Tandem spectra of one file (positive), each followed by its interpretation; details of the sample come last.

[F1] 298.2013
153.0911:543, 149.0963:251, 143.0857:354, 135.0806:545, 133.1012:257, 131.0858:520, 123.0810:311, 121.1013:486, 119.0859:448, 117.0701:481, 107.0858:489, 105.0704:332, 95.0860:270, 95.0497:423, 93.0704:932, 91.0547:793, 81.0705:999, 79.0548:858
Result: C16H28NO4+; most likely C16H24O4 as [M+NH4]+. No structure assigned. Estimated probability 0.97. Elutes at 7.8 min.
Peak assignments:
- 79.0548: C6H7+
- 81.0705: C6H9+
- 91.0547: C7H7+
- 93.0704: C7H9+
- 95.0497: C6H7O+
- 95.0860: C7H11+
- 105.0704: C8H9+
- 107.0858: C8H11+
- 117.0701: C9H9+
- 119.0859: C9H11+
- 121.1013: C9H13+
- 123.0810: C8H11O+
- 131.0858: C10H11+
- 133.1012: C10H13+
- 135.0806: C9H11O+
- 143.0857: C11H11+
- 149.0963: C10H13O+
- 153.0911: C9H13O2+

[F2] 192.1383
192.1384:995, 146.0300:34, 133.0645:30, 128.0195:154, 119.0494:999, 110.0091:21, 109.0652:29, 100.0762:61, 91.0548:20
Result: Ion formula C12H18NO+; adduct and structure open. Class: Benzene and substituted derivatives. Estimated probability 1.00. Elutes at 7.9 min.
Peak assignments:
- 100.0762: C5H10NO+
- 119.0494: C8H7O+
- 192.1384: C12H18NO+ precursor

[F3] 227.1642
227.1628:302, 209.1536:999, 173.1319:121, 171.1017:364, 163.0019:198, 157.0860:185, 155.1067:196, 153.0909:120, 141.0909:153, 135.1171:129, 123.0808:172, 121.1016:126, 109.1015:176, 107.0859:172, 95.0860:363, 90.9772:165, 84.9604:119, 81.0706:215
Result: Ion formula C13H23O3+; adduct and structure open. Estimated probability 1.00. Elutes at 7.7 min.
Peak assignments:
- 81.0706: C6H9+
- 95.0860: C7H11+
- 107.0859: C8H11+
- 109.1015: C8H13+
- 121.1016: C9H13+
- 123.0808: C8H11O+
- 135.1171: C10H15+
- 141.0909: C8H13O2+
- 153.0909: C9H13O2+
- 155.1067: C9H15O2+
- 157.0860: C8H13O3+
- 171.1017: C9H15O3+
- 173.1319: C13H17+
- 209.1536: C13H21O2+
- 227.1628: C13H23O3+ precursor

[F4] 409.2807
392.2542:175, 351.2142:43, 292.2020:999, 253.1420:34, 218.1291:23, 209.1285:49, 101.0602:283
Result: Tentative composition C21H37N4O4+. Estimated probability 0.56. Elutes at 7.9 min.
Peak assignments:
- 101.0602: C5H9O2+
- 209.1285: C11H17N2O2+
- 292.2020: C16H26N3O2+
- 392.2542: C21H34N3O4+

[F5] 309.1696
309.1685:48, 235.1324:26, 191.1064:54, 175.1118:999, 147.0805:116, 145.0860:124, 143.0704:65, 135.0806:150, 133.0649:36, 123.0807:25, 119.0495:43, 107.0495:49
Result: Ion formula C17H25O5+; adduct and structure open. Estimated probability 0.97. Elutes at 7.9 min.
Peak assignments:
- 107.0495: C7H7O+
- 119.0495: C8H7O+
- 135.0806: C9H11O+
- 143.0704: C7H11O3+
- 145.0860: C7H13O3+
- 147.0805: C10H11O+
- 175.1118: C12H15O+
- 191.1064: C12H15O2+
- 309.1685: C17H25O5+ precursor

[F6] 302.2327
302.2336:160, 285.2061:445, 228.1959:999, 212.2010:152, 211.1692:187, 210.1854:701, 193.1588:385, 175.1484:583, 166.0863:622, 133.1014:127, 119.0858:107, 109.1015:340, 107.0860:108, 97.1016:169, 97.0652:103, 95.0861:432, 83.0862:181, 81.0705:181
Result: Ion formula C16H32NO4+; adduct and structure open. Estimated probability 0.93. Elutes at 7.8 min.
Peak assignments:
- 81.0705: C6H9+
- 83.0862: C6H11+
- 95.0861: C7H11+
- 97.0652: C6H9O+
- 97.1016: C7H13+
- 107.0860: C8H11+
- 109.1015: C8H13+
- 119.0858: C9H11+
- 133.1014: C10H13+
- 166.0863: C9H12NO2+
- 175.1484: C13H19+
- 193.1588: C13H21O+
- 210.1854: C13H24NO+
- 211.1692: C13H23O2+
- 212.2010: C13H26NO+
- 228.1959: C13H26NO2+
- 285.2061: C16H29O4+
- 302.2336: C16H32NO4+ precursor

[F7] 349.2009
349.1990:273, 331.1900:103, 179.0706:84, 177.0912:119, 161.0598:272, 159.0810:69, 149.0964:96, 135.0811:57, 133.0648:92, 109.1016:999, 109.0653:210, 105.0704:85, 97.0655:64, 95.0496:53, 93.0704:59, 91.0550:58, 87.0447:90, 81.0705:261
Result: Ion formula C20H29O5+; adduct and structure open. Estimated probability 1.00. Elutes at 7.8 min.
Peak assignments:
- 81.0705: C6H9+
- 87.0447: C4H7O2+
- 91.0550: C7H7+
- 93.0704: C7H9+
- 95.0496: C6H7O+
- 97.0655: C6H9O+
- 105.0704: C8H9+
- 109.0653: C7H9O+
- 109.1016: C8H13+
- 133.0648: C9H9O+
- 135.0811: C9H11O+
- 149.0964: C10H13O+
- 159.0810: C11H11O+
- 161.0598: C10H9O2+
- 177.0912: C11H13O2+
- 179.0706: C10H11O3+
- 349.1990: C20H29O5+ precursor

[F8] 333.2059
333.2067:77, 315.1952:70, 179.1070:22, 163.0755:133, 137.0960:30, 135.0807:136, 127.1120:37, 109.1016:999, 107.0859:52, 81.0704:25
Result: Ion formula C20H29O4+; adduct and structure open. Class: Prenol lipids. Estimated probability 1.00. Elutes at 7.9 min.
Peak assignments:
- 107.0859: C8H11+
- 109.1016: C8H13+
- 135.0807: C9H11O+
- 163.0755: C10H11O2+
- 333.2067: C20H29O4+ precursor

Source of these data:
Sample origin: Pseudo-nitzschia pungens
Instrument: Q Exactive
Sample: material: cell extract; method: Q Exactive, positive mode, top5 DDA; extract: 20% methanol
Data set: Pseudonitzschia Cell Extracts 191228
